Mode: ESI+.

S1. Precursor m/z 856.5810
strong (>30%): 856.581 [precursor]
medium (5-30%): 673.511 797.508 [C45H75NaO8P+ loss of C3H9N] 798.597
weak (<5%): 184.074 651.525
C48H84NNaO8P+; most likely C48H84NO8P as [M+Na]+. No structure assigned. Class: Glycerophospholipids. Estimated probability 0.91. Elutes at 6.8 min.

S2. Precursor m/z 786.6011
strong (>30%): 184.073 [C5H15NO4P+] 786.591
medium (5-30%): 784.078
weak (<5%): 86.098 [C5H12N+] 125.000 [C2H6O4P+] 184.851 184.962 185.067 185.169 502.326 524.368 603.530
Lipid: PC 36:2 (C44H84NO8P, [M+H]+). Elutes at 6.9 min.

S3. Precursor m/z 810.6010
strong (>30%): 184.073 [C5H15NO4P+] 810.592
medium (5-30%): 808.001
weak (<5%): 86.098 [C5H12N+] 125.000 [C2H6O4P+] 184.851 184.962 185.069 185.169 524.369 526.327
phosphatidylcholine; PC 38:4; C46H84NO8P; [M+H]+. Elutes at 6.9 min.

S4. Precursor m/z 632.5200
strong (>30%): 335.258 [C21H35O3+] 337.274 [C21H37O3+] 597.484 615.497 [C39H67O5+ loss of NH3] 632.523 [precursor]
medium (5-30%): 243.212 [C18H27+] 261.221 [C18H29O+]
DG 18:2_18:3, C39H66O5, [M+NH4]+; diacylglycerol by its class-specific fragments. Elutes at 7.0 min.

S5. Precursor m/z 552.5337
strong (>30%): 264.269 [C18H34N+] 534.523 [C35H68NO2+ loss of H2O]
medium (5-30%): 252.269 [C17H34N+] 282.280 [C18H36NO+] 504.514 [C34H66NO+ loss of CH4O2] 516.513 [C35H66NO+ loss of 2 H2O] 552.534 [precursor]
weak (<5%): 270.279 [C17H36NO+]
[M+H]+ of Cer 18:1;O2/17:0, C35H69NO3 (rule-based lipid annotation). Elutes at 7.2 min.

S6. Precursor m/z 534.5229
strong (>30%): 264.269 [C18H34N+] 534.525 [precursor]
medium (5-30%): 252.269 [C17H34N+] 282.279 [C18H36NO+] 516.512 [C35H66NO+ loss of H2O]
Composition C35H68NO2+; not identified further. Class: Sphingolipids. Estimated probability 1.00. Elutes at 7.2 min.

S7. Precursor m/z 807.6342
strong (>30%): 807.632 [precursor]
medium (5-30%): 624.567 748.560 [C42H80NNaO6P+ loss of C3H9N]
weak (<5%): 184.073
[M+Na]+ of SM 40:2;O2, C45H89N2O6P. Estimated probability 0.99. Elutes at 7.3 min.

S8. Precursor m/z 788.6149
strong (>30%): 184.074 [C5H15NO4P+] 788.610 [precursor]
medium (5-30%): 786.088
weak (<5%): 125.001 [C2H6O4P+] 184.963 524.369 [C26H55NO7P+]
Fragments are those of a phosphatidylcholine. Mass fits PC 36:1, C44H86NO8P, as [M+H]+. Only the total of carbons and double bonds is known. Elutes at 7.3 min.

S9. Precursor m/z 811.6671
strong (>30%): 184.074 [C5H15NO4P+] 811.661
medium (5-30%): 793.656 [C47H90N2O5P+ loss of H2O] 809.062
weak (<5%): 125.001 [C2H6O4P+] 628.529 752.523
Lipid: SM 42:3;O2 (C47H91N2O6P, [M+H]+). Elutes at 7.3 min.

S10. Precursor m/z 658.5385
strong (>30%): 337.273 [C21H37O3+] 339.288 [C21H39O3+] 623.501 [C41H67O4+ loss of H2O + NH3] 641.514 [C41H69O5+ loss of NH3] 658.538 [precursor]
medium (5-30%): 269.227 [C20H29+] 285.221 [C20H29O+] 287.238 [C20H31O+] 359.259 [C23H35O3+] 361.276 [C23H37O3+]
weak (<5%): 201.163 [C15H21+] 203.179 [C15H23+] 267.211 [C20H27+]
[M+NH4]+ of DG 38:6, C41H68O5 (rule-based lipid annotation). Elutes at 7.3 min.

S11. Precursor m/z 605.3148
strong (>30%): 279.114 335.176 605.311 [precursor]
medium (5-30%): 213.164 [C16H21+] 215.143 [C15H19O+] 223.052 [C11H12O3P+] 241.062 243.174 [C17H23O+] 271.205 [C19H27O+] 297.125 343.085 361.096 493.189 549.251
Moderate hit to Bis (2,4-di-tert-butylphenyl) pentaerythritol diphosphite, C1OP(Oc2ccc(C(C)(C)C)cc2C(C)(C)C)OCC12COP(Oc1ccc(C(C)(C)C)cc1C(C)(C)C)OC2; C33H50O6P2 as [M+H]+. The formula is firmer than the structure. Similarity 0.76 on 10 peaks. Elutes at 7.4 min.

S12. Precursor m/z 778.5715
strong (>30%): 778.578 [precursor]
medium (5-30%): 361.272 [C23H37O3+] 387.288 [C25H39O3+] 392.293 418.307 [C22H45NO4P+] 637.553
weak (<5%): 184.072 510.287 720.577 760.554
Composition C45H81NO7P+; not identified further. Estimated probability 1.00. Elutes at 7.4 min.

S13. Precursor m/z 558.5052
strong (>30%): 523.470 [C33H63O4+ loss of H2O + NH3]
medium (5-30%): 285.242 [C17H33O3+] 313.274 [C19H37O3+]
weak (<5%): 558.498
Tentative composition C33H68NO5+. Elutes at 7.5 min.

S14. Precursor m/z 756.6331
strong (>30%): 576.569 [C38H74NO2+] 615.561 [C37H75O6+] 738.623 [C44H84NO7+ loss of H2O]
medium (5-30%): 184.072 236.239 [C16H30N+] 264.265 558.557 594.580 [C38H76NO3+]
weak (<5%): 613.552 614.558
C44H86NO8+; most likely C44H85NO8 as [M+H]+. No structure assigned. Estimated probability 0.99. Elutes at 7.5 min.

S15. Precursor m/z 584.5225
strong (>30%): 549.487 [C35H65O4+ loss of H2O + NH3]
medium (5-30%): 285.243 [C17H33O3+] 311.258 [C19H35O3+] 313.273 [C19H37O3+] 339.289 [C21H39O3+] 584.522 [precursor]
weak (<5%): 567.497 [C35H67O5+ loss of NH3]
C35H70NO5+; most likely C35H66O5 as [M+NH4]+. No structure assigned. Class: Glycerolipids. Estimated probability 1.00. Elutes at 7.6 min.

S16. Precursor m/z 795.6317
strong (>30%): 795.632 [precursor]
medium (5-30%): 612.568 736.560 [C41H80NNaO6P+ loss of C3H9N]
C44H89N2NaO6P+; most likely C44H89N2O6P as [M+Na]+. No structure assigned. Class: Sphingolipids. Estimated probability 0.95. Elutes at 7.6 min.

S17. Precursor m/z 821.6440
strong (>30%): 821.648 [precursor]
medium (5-30%): 638.584 762.577 [C43H82NNaO6P+ loss of C3H9N]
weak (<5%): 763.601 [C44H85NaO6P+ loss of C2H6N2]
C46H91N2NaO6P+; most likely C46H91N2O6P as [M+Na]+. No structure assigned. Class: Sphingolipids. Estimated probability 0.99. Elutes at 7.6 min.

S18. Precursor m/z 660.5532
strong (>30%): 339.289 [C21H39O3+] 643.527 [C41H71O5+ loss of NH3] 660.553 [precursor]
medium (5-30%): 269.226 [C20H29+] 287.237 [C20H31O+] 337.273 [C21H37O3+] 361.273 [C23H37O3+] 625.516 [C41H69O4+ loss of H2O + NH3]
weak (<5%): 203.180 [C15H23+] 313.274 [C19H37O3+] 387.290 [C25H39O3+]
DG 18:1_20:4, C41H70O5, [M+NH4]+; diacylglycerol by its class-specific fragments. Elutes at 7.7 min.

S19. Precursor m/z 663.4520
strong (>30%): 495.265 [C30H40O4P+] 551.327 [C34H48O4P+] 607.389 [C38H56O4P+ loss of C4H8] 663.452 [precursor]
medium (5-30%): 439.202 [C26H32O4P+]
weak (<5%): 383.140 [C22H24O4P+]
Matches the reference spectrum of Tris(2,4-di-tert-butylphenyl)phosphate. Formula C42H63O4P, ion [M+H]+, structure CC(C)(C)c1ccc(OP(=O)(Oc2ccc(C(C)(C)C)cc2C(C)(C)C)Oc2ccc(C(C)(C)C)cc2C(C)(C)C)c(C(C)(C)C)c1. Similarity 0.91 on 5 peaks. Elutes at 7.7 min.

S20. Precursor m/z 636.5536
strong (>30%): 337.274 [C21H37O3+] 339.290 [C21H39O3+] 601.518 [C39H69O4+ loss of H2O + NH3] 636.554 [precursor]
medium (5-30%): 619.529 [C39H71O5+ loss of NH3]
Head-group and chain ions give diacylglycerol: DG 18:1_18:2, C39H70O5, [M+NH4]+. Chain lengths come from the fragments; sn-positions and double-bond positions are open. Elutes at 7.7 min.

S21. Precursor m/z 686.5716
strong (>30%): 339.289 [C21H39O3+] 651.535 [C43H71O4+ loss of H2O + NH3] 669.541 686.570 [precursor]
medium (5-30%): 313.248 337.271 387.290 [C25H39O3+]
weak (<5%): 201.170 203.180 [C15H23+] 215.184 315.263 387.319 389.303 684.225
Head-group and chain ions give diacylglycerol: DG 18:1_22:5, C43H72O5, [M+NH4]+. Elutes at 7.7 min.

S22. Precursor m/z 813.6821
strong (>30%): 184.073 [C5H15NO4P+] 813.678 [precursor]
medium (5-30%): 125.000 [C2H6O4P+] 795.672 [C47H92N2O5P+ loss of H2O] 811.076
weak (<5%): 184.851 184.963 185.068 [C4H14N2O4P+] 185.169
Fragments are those of a sphingomyelin. Mass fits SM 42:2;O2, C47H93N2O6P, as [M+H]+. Elutes at 7.7 min.

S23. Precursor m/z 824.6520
strong (>30%): 813.681 824.650 [precursor]
medium (5-30%): 184.073 [C5H15NO4P+] 776.593 [C46H83NO6P+ loss of C2H8O]
weak (<5%): 652.593 814.680
[M+H]+ of PC O-40:4, C48H90NO7P (rule-based lipid annotation). Elutes at 7.7 min.

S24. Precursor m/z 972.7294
strong (>30%): 630.609 954.722 [C54H100NO12+ loss of H2O] 972.729 [precursor]
medium (5-30%): 184.071 264.267 612.607 648.621 792.700 813.650 813.680 912.626 912.667 954.671
weak (<5%): 792.662
Tentative: Hex2Cer 18:1;O2/24:1 (C54H101NO13, [M+H]+). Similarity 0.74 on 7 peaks. Elutes at 7.7 min.

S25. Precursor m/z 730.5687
strong (>30%): 339.289 [C21H39O3+] 730.568 [precursor]
medium (5-30%): 392.292 [C20H43NO4P+] 589.549
weak (<5%): 294.319 307.298 462.288
Tentative: PE O-36:2 (C41H80NO7P, [M+H]+). Elutes at 7.8 min.

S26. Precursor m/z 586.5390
strong (>30%): 313.274 [C19H37O3+] 551.502 [C35H67O4+ loss of H2O + NH3]
medium (5-30%): 569.512 [C35H69O5+ loss of NH3] 586.538 [precursor]
[M+NH4]+ of DG 16:0_16:0, C35H68O5 (rule-based lipid annotation). Elutes at 7.9 min.

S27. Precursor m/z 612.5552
strong (>30%): 313.274 [C19H37O3+] 339.290 [C21H39O3+] 577.517 [C37H69O4+ loss of H2O + NH3]
medium (5-30%): 595.527 [C37H71O5+ loss of NH3] 612.553 [precursor]
[M+NH4]+ of DG 16:0_18:1, C37H70O5 (rule-based lipid annotation). Elutes at 8.0 min.

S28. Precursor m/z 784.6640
strong (>30%): 604.600 [C40H78NO2+] 766.654 [C46H88NO7+ loss of H2O] 784.658
medium (5-30%): 184.074 [C9H12O4+•] 264.268 [C18H34N+] 586.590 [C40H76NO+] 622.609
weak (<5%): 236.238 [C16H30N+]
C46H90NO8+; most likely C46H89NO8 as [M+H]+. No structure assigned. Class: Sphingolipids. Estimated probability 1.00. Elutes at 8.0 min.

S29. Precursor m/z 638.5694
strong (>30%): 339.290 [C21H39O3+] 603.533 [C39H71O4+ loss of H2O + NH3]
medium (5-30%): 621.546 [C39H73O5+ loss of NH3] 638.571 [precursor]
weak (<5%): 265.254 [C18H33O+]
diacylglycerol; DG 18:1_18:1; C39H72O5; [M+NH4]+. Double-bond positions are not determined. Elutes at 8.1 min.

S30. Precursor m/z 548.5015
strong (>30%): 149.060 [C9H9O2+] 419.351 [C27H47O3+] 475.415 [C31H55O3+ loss of C4H11N] 548.501 [precursor]
medium (5-30%): 107.050 [C7H7O+] 163.112 [C11H15O+] 167.070 [C9H11O3+] 531.478 [C35H63O3+ loss of NH3]
weak (<5%): 205.122 [C13H17O2+] 219.173
Composition C35H66NO3+; not identified further. Class: Fatty Acyls. Estimated probability 1.00. Elutes at 8.2 min.

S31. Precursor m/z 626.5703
strong (>30%): 327.289 [C20H39O3+] 339.288 [C21H39O3+] 591.533 [C38H71O4+ loss of H2O + NH3] 626.564
medium (5-30%): 296.296 [C19H38NO+] 353.308 [C22H41O3+] 609.556 609.603
weak (<5%): 313.272
diacylglycerol; DG 17:0_18:1; C38H72O5; [M+NH4]+. Elutes at 8.3 min.

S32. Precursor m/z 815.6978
strong (>30%): 184.074 [C5H15NO4P+] 815.693 [precursor]
medium (5-30%): 797.686 [C47H94N2O5P+ loss of H2O] 813.085
weak (<5%): 125.001 [C2H6O4P+] 184.964
sphingomyelin; SM 42:1;O2; C47H95N2O6P; [M+H]+. Elutes at 8.3 min.

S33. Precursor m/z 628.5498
strong (>30%): 355.281 523.473 [C33H63O4+] 628.548 [precursor]
medium (5-30%): 327.252 [C19H35O4+] 383.316 [C23H43O4+] 411.342 467.410 [C29H55O4+] 578.651
weak (<5%): 211.209 415.245 439.365 439.380 [C27H51O4+] 495.449 593.543
Lipid: TG 34:0 (C37H70O6, [M+NH4]+). Elutes at 8.4 min.

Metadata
Species: Homo sapiens
Study design: Fasted plasma from bipolar disorder patients and healthy controls was profiled by lipidomics after a 7-day diet journaling period. The aim is to find differences in lipid concentrations between bipolar and control subjects while correcting for diet, age, gender and medication.
Material: fasted plasma
Method: positive mode QTOF
Clinical group: bipolar disorder (type I)
Title: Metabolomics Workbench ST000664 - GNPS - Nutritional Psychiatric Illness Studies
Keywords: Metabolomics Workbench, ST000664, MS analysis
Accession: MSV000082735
